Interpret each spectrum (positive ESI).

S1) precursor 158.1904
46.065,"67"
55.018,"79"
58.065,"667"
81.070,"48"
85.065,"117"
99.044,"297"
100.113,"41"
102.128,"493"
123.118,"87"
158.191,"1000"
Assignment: The ion is C10H24N+. Likely class: Organonitrogen compounds. (p = 1.00). Retention 783 s.
Peak assignments: 46.065 C2H8N+; 58.065 C3H8N+; 100.113 C6H14N+ (C4H10 lost); 102.128 C6H16N+ (C4H8 lost); 158.191 precursor
Ranked candidates: dibutyl(dimethyl)azanium, CCCC[N+](C)(C)CCCC as [M]+ (0.30); N-butyl-N-ethylbutan-1-amine, CCCCN(CC)CCCC as [M+H]+ (0.05); other (0.65)

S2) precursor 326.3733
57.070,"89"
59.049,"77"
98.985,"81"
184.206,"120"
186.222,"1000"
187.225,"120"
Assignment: Didecyl-dimethylammonium, CCCCCCCCCC[N+](C)(C)CCCCCCCCCC or a close isomer (C22H48N, [M]+). Likely class: Organonitrogen compounds. (p = 0.94). Retention 795 s.
Peak assignments: 57.070 C4H9+; 184.206 C12H26N+; 186.222 C12H28N+
Ranked candidates for C22H48N [M]+: Didecyl-dimethylammonium, CCCCCCCCCC[N+](C)(C)CCCCCCCCCC (0.48); other (0.52)

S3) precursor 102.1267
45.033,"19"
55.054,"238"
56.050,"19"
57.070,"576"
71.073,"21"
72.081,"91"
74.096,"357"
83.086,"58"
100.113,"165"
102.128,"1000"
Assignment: The ion is C6H16N+. Likely class: Organonitrogen compounds. Possibly formed in the source. (p = 0.98). Retention 815 s.
Peak assignments: 55.054 C4H7+ (C2H9N lost); 57.070 C4H9+ (C2H7N lost); 72.081 C4H10N+ (C2H6 lost); 74.096 C4H12N+ (C2H4 lost); 102.128 precursor

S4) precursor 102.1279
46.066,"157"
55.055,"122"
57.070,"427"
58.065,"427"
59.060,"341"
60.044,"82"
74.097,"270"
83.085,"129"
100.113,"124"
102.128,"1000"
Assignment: The ion is C6H16N+. Likely class: Organonitrogen compounds. Possibly formed in the source. (p = 0.92). Retention 835 s.
Peak assignments: 46.066 C2H8N+ (C4H8 lost); 55.055 C4H7+ (C2H9N lost); 57.070 C4H9+ (C2H7N lost); 58.065 C3H8N+ (C3H8 lost); 74.097 C4H12N+ (C2H4 lost); 102.128 precursor

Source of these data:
Sample origin: Taonia atomaria
Instrument: LCMS-qTOF
Preparation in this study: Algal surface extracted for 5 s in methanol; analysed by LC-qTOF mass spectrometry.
Material: algal surface extract
Extract: methanol, 5 s surface dip
Dataset: Taonia atomaria EMPREINTES project
Accession: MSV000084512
